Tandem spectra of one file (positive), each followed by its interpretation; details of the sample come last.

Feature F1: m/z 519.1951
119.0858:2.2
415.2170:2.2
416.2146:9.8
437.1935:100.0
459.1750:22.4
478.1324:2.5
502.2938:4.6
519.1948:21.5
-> No confident match or formula. It comes off at 0.8 min.

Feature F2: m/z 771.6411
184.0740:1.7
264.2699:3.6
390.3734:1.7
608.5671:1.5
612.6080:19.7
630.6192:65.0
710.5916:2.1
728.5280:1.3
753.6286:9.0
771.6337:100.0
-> Ion C44H88N2O6P+, likely [M+H]+ of C44H87N2O6P; structure open. Likely class: Organic phosphoric acids and derivatives. It comes off at 7.7 min.
Assigned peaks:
- 264.2699 = C18H34N+
- 612.6080 = C42H78NO+
- 630.6192 = C42H80NO2+
- 753.6286 = C44H86N2O5P+
- 771.6337 = precursor

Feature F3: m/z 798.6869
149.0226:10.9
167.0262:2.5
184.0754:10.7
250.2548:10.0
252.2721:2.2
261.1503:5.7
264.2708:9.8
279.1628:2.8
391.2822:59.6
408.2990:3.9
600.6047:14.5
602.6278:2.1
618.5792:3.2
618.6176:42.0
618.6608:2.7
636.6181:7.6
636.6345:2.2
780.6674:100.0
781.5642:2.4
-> Ion C47H92NO8+, likely [M+H]+ of C47H91NO8; structure open. It comes off at 8.2 min.
Assigned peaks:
- 149.0226 = C8H5O3+
- 184.0754 = C12H10NO+
- 250.2548 = C17H32N+
- 261.1503 = C16H21O3+
- 264.2708 = C18H34N+
- 391.2822 = C24H39O4+
- 600.6047 = C41H78NO+
- 618.6176 = C41H80NO2+
- 780.6674 = C47H90NO7+

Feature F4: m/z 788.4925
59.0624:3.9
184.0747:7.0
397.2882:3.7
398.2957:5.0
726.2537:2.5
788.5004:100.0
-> Unknown. It comes off at 3.5 min.

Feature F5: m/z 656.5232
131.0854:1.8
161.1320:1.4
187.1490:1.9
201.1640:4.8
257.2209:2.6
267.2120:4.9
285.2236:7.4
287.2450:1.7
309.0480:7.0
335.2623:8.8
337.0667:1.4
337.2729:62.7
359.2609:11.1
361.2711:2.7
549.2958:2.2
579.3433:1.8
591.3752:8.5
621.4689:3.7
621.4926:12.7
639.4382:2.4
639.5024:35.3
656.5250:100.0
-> Lipid: DG 18:2_20:5 (C41H66O5, [M+NH4]+). Double-bond positions are not determined. It comes off at 6.8 min.
Assigned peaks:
- 201.1640 = C15H21+
- 267.2120 = C20H27+
- 285.2236 = C20H29O+
- 335.2623 = C24H33N+•
- 337.2729 = C21H37O3+
- 621.4926 = C41H65O4+
- 639.5024 = C41H67O5+
- 656.5250 = precursor

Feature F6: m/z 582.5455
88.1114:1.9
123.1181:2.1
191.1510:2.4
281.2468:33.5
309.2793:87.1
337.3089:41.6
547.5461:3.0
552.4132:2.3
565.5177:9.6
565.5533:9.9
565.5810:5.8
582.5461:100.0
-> Ion C36H72NO4+, likely [M+NH4]+ of C36H68O4; structure open. It comes off at 9.0 min.
Assigned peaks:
- 281.2468 = C18H33O2+
- 309.2793 = C20H37O2+
- 337.3089 = C22H41O2+
- 565.5177 = C36H69O4+
- 582.5461 = precursor

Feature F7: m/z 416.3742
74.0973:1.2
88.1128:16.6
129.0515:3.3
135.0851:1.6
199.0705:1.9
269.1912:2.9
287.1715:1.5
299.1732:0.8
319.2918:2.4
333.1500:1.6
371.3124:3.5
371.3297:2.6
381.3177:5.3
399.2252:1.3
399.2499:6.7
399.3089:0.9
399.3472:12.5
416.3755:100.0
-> Composition C24H50NO4+; not identified further. Likely class: Fatty Acyls. It comes off at 4.2 min.
Assigned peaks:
- 399.3472 = C24H47O4+
- 416.3755 = precursor

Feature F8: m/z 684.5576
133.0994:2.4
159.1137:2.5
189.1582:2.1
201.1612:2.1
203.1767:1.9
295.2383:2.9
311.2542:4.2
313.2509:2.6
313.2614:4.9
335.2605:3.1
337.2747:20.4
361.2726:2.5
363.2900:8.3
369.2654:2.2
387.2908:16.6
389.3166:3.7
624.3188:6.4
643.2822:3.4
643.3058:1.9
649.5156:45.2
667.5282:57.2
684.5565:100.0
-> diacylglycerol; DG 40:7; C43H70O5; [M+NH4]+. It comes off at 7.3 min.
Assigned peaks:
- 313.2509 = C22H33O+
- 335.2605 = C21H35O3+
- 337.2747 = C21H37O3+
- 361.2726 = C23H37O3+
- 363.2900 = C23H39O3+
- 387.2908 = C25H39O3+
- 649.5156 = C43H69O4+
- 667.5282 = C43H71O5+
- 684.5565 = precursor

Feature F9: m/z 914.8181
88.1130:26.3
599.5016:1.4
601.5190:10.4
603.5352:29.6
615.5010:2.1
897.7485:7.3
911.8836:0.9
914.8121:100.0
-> Composition C58H108NO6+; not identified further. Likely class: Glycerolipids. It comes off at 9.9 min.
Assigned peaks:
- 599.5016 = C39H67O4+
- 601.5190 = C39H69O4+
- 603.5352 = C39H71O4+
- 615.5010 = C39H67O5+
- 914.8121 = precursor

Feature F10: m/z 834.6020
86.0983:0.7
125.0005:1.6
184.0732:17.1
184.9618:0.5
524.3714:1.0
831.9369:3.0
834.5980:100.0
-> phosphatidylcholine; PC 40:6; C48H84NO8P; [M+H]+. Only the total of carbons and double bonds is known. It comes off at 6.7 min.
Assigned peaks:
- 125.0005 = C2H6O4P+
- 184.0732 = C5H15NO4P+
- 834.5980 = precursor

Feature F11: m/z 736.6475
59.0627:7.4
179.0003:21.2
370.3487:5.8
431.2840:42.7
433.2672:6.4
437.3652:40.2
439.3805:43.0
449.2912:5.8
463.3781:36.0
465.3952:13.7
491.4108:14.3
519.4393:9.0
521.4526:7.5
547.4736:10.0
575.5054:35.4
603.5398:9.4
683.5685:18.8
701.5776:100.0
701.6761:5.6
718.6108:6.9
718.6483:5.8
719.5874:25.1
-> [M+NH4]+ of TG 42:2, C45H82O6 (rule-based lipid annotation). It comes off at 9.2 min.
Assigned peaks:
- 370.3487 = C26H44N+
- 437.3652 = C27H49O4+
- 439.3805 = C27H51O4+
- 463.3781 = C29H51O4+
- 465.3952 = C29H53O4+
- 491.4108 = C31H55O4+
- 519.4393 = C33H59O4+
- 547.4736 = C35H63O4+
- 575.5054 = C37H67O4+

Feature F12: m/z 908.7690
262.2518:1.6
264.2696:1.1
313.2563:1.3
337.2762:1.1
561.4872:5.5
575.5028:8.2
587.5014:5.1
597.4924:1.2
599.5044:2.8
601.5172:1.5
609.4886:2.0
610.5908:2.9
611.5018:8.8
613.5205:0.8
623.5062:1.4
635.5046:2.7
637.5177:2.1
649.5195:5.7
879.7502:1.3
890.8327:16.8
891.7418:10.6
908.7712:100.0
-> triacylglycerol; TG 55:7; C58H98O6; [M+NH4]+. Only the total of carbons and double bonds is known. It comes off at 10.0 min.
Assigned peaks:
- 262.2518 = C18H32N+
- 264.2696 = C18H34N+
- 337.2762 = C21H37O3+
- 561.4872 = C36H65O4+
- 575.5028 = C37H67O4+
- 587.5014 = C38H67O4+
- 597.4924 = C39H65O4+
- 599.5044 = C39H67O4+
- 601.5172 = C39H69O4+
- 609.4886 = C40H65O4+
- 610.5908 = C42H76NO+
- 611.5018 = C40H67O4+
- 613.5205 = C40H69O4+
- 623.5062 = C41H67O4+
- 635.5046 = C42H67O4+
- 637.5177 = C42H69O4+
- 649.5195 = C43H69O4+
- 879.7502 = C57H99O6+
- 891.7418 = C58H99O6+
- 908.7712 = precursor

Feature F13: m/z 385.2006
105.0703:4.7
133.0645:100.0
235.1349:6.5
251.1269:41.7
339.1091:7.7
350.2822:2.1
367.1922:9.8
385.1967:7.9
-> Composition C23H29O5+; not identified further. It comes off at 1.0 min.
Assigned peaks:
- 105.0703 = C8H9+
- 133.0645 = C9H9O+
- 235.1349 = C14H19O3+
- 251.1269 = C14H19O4+
- 367.1922 = C23H27O4+

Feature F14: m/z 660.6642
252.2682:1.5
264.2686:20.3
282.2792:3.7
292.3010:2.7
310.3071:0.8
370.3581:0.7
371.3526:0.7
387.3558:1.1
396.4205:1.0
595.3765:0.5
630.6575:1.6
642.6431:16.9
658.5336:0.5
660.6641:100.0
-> Lipid: Cer 18:1;O2/26:0 (C44H87NO3, [M+H-H2O]+). It comes off at 9.3 min.
Assigned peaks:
- 252.2682 = C17H34N+
- 264.2686 = C18H34N+
- 282.2792 = C18H36NO+
- 292.3010 = C20H38N+
- 396.4205 = C26H54NO+
- 630.6575 = C43H84NO+
- 660.6641 = precursor

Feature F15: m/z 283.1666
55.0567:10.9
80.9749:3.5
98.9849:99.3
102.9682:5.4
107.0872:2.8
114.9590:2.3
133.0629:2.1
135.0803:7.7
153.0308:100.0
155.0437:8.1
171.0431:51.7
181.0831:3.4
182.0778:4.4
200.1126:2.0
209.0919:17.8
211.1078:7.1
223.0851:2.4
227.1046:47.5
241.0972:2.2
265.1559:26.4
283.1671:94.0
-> Ion C12H28O5P+, likely [M+H]+ of C12H27O5P; structure open. Likely class: Organic phosphoric acids and derivatives. It comes off at 0.6 min.
Ranked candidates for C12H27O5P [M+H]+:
- 0.07 dibutyl 3-hydroxybutyl phosphate, CCCCOP(=O)(OCCCC)OCCC(C)O
- 0.04 CCCCOP(=O)(OCCCC)OCC(O)CC (in silico)
- 0.89 none of these
Assigned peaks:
- 98.9849 = H4O4P+
- 135.0803 = C9H11O+
- 153.0308 = C4H10O4P+
- 171.0431 = C4H12O5P+
- 227.1046 = C8H20O5P+
- 265.1559 = C12H26O4P+
- 283.1671 = precursor

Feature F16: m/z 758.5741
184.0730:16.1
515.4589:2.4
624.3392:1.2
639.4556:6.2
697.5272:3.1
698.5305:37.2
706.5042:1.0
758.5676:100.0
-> Lipid PC 34:2 (C42H80NO8P, [M+H]+); chains and positions are not fixed. It comes off at 5.0 min.
Assigned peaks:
- 184.0730 = C5H15NO4P+
- 515.4589 = C31H64O3P+
- 698.5305 = C40H75O7P+•
- 758.5676 = precursor

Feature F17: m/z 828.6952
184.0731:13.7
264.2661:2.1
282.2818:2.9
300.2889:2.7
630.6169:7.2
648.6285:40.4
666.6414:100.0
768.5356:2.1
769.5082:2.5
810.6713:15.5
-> Ion C48H94NO9+, likely [M+H]+ of C48H93NO9; structure open. Likely class: Sphingolipids. It comes off at 7.6 min.
Assigned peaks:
- 184.0731 = C9H12O4+•
- 630.6169 = C42H80NO2+
- 648.6285 = C42H82NO3+
- 666.6414 = C42H84NO4+

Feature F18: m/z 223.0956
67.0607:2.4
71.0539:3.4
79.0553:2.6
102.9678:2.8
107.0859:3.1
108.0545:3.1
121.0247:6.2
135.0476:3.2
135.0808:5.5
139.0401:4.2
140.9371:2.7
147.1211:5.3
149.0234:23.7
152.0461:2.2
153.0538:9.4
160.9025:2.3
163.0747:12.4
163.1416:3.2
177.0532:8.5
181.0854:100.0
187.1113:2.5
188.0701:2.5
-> Composition C12H15O4+; not identified further. It comes off at 0.4 min.
Ranked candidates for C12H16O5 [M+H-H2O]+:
- 0.30 CMPF, CCCc1oc(CCC(=O)O)c(C(=O)O)c1C
- 0.70 none of these
Assigned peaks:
- 135.0808 = C9H11O+
- 139.0401 = C7H7O3+
- 149.0234 = C8H5O3+
- 153.0538 = C8H9O3+
- 163.0747 = C10H11O2+
- 181.0854 = C10H13O3+

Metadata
Sample origin: Homo sapiens
Sample metadata: material: plasma; clinical group: scleroderma with PAH; method: reversed-phase LC-MS, positive mode, QTOF; treatment: rest
Data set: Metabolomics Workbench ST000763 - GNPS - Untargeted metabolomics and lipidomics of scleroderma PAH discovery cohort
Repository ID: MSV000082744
